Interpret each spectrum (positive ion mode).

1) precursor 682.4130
(155.0826, 74.66) [C7H11N2O2+] (185.0940, 16.08) [C8H13N2O3+] (185.1656, 16.14) [C10H21N2O+] (187.1074, 24.66) (217.1190, 100.00) [C9H17N2O4+] (226.1560, 45.92) [C11H20N3O2+] (254.1506, 71.44) [C12H20N3O3+] (284.1618, 66.41) [C13H22N3O4+] (353.2177, 16.49) (367.2371, 16.43) [C18H31N4O4+] (369.2523, 16.49) (397.2425, 57.42) [C14H33N6O7+] (398.2473, 19.82) (466.3026, 23.80) (468.3183, 17.91) (470.2628, 43.58) [C21H36N5O7+] (496.3132, 47.49) [C19H42N7O8+] (497.3159, 17.31)
Call: Ion C32H56N7O9+, likely [M+H]+ of C32H55N7O9; structure open. (p = 0.92). Retention 194 s.

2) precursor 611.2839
(173.0956, 3.81) (202.0856, 9.17) [C10H13NNaO2+] (313.1445, 5.09) (321.1588, 10.61) (322.1564, 5.48) [C19H20N3O2+] (325.1558, 5.40) (343.1682, 22.46) (365.1476, 100.00) [C16H21N4O6+] (366.1526, 32.01) (367.1564, 5.44) (447.2555, 3.77) (488.2162, 14.65) (489.2063, 4.43) (490.2231, 11.10) [C27H33NNaO6+] (491.2395, 3.81) (609.2620, 5.26) (611.2886, 21.50) [C33H40N4NaO6+ precursor]
Call: Ion C33H40N4NaO6+, likely [M+Na]+ of C33H40N4O6; structure open. Likely class: Tetrapyrroles and derivatives. (p = 0.93). Retention 248 s.
Possible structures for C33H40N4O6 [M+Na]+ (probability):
  0.46 C=CC1=C(C)C(Cc2[nH]c(Cc3[nH]c(CC4NC(=O)C(C)=C4C=C)c(C)c3CCC(=O)O)c(CCC(=O)O)c2C)NC1=O
  0.04 C=CC1=C(C)C(Cc2[nH]c(Cc3[nH]c(CC4NC(=O)C(C=C)=C4C)c(C)c3CCC(=O)O)c(CCC(=O)O)c2C)NC1=O (in silico)
  0.50 not listed

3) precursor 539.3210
(147.1178, 6.62) [C11H15+] (163.1123, 6.15) [C11H15O+] (243.2095, 10.68) (245.1565, 7.20) (335.2402, 9.52) (339.2655, 8.36) (347.2739, 7.20) [C26H35+] (353.2509, 19.56) (355.2638, 11.15) [C24H35O2+] (357.2803, 100.00) [C24H37O2+] (358.2820, 34.64) (365.2831, 8.47) (371.2586, 8.10) (427.1979, 9.88) [C21H31O9+] (447.2396, 9.20) (465.2500, 6.05) [C25H37O8+ loss of C4H10O] (483.2662, 6.36) (505.3156, 6.84)
Call: Ion formula C29H47O9+; adduct and structure open. Likely class: Steroids and steroid derivatives. (p = 0.91). Retention 280 s.

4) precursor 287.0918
(94.0418, 16.03) [C6H6O+•] (109.0666, 49.71) (121.0654, 61.18) [C8H9O+] (123.0461, 50.00) (135.0824, 9.90) (137.0602, 80.08) [C8H9O2+] (151.0399, 59.77) [C8H7O3+] (153.0193, 49.24) [C7H5O4+] (179.0344, 100.00) [C9H7O4+] (180.0394, 12.76) (213.0913, 9.03) [C14H13O2+ loss of C2H2O3] (226.0616, 14.62) (239.0697, 41.85) (241.0874, 55.27) [C15H13O3+ loss of CH2O2] (254.0587, 10.23) [C15H10O4+•] (269.0827, 38.89) [C16H13O4+ loss of H2O] (270.0862, 8.74) (287.0941, 15.25) [C16H15O5+ precursor]
Call: Ion C16H15O5+, likely [M+H]+ of C16H14O5; structure open. (p = 0.97). Retention 307 s.
Possible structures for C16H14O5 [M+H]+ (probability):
  0.47 2,3-dihydrobiochanin A, COc1ccc(C2COc3cc(O)cc(O)c3C2=O)cc1
  0.53 not listed

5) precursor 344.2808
(85.0297, 100.00) [C4H5O2+] (107.0880, 8.28) (122.0619, 5.42) (133.1034, 6.27) (144.1016, 14.40) (146.0601, 6.99) (147.0557, 16.41) (161.0673, 9.34) (180.1035, 48.07) [C10H14NO2+] (184.0768, 7.14) (216.0637, 7.92) (284.2033, 12.70) (285.1988, 23.03) (342.2642, 21.55) (344.2773, 16.05)
Call: Ion formula C19H38NO4+; adduct and structure open. (p = 0.99). Retention 321 s.

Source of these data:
Organism or sample type: Acinonyx jubatus
Mass spectrometer: maXis
Study: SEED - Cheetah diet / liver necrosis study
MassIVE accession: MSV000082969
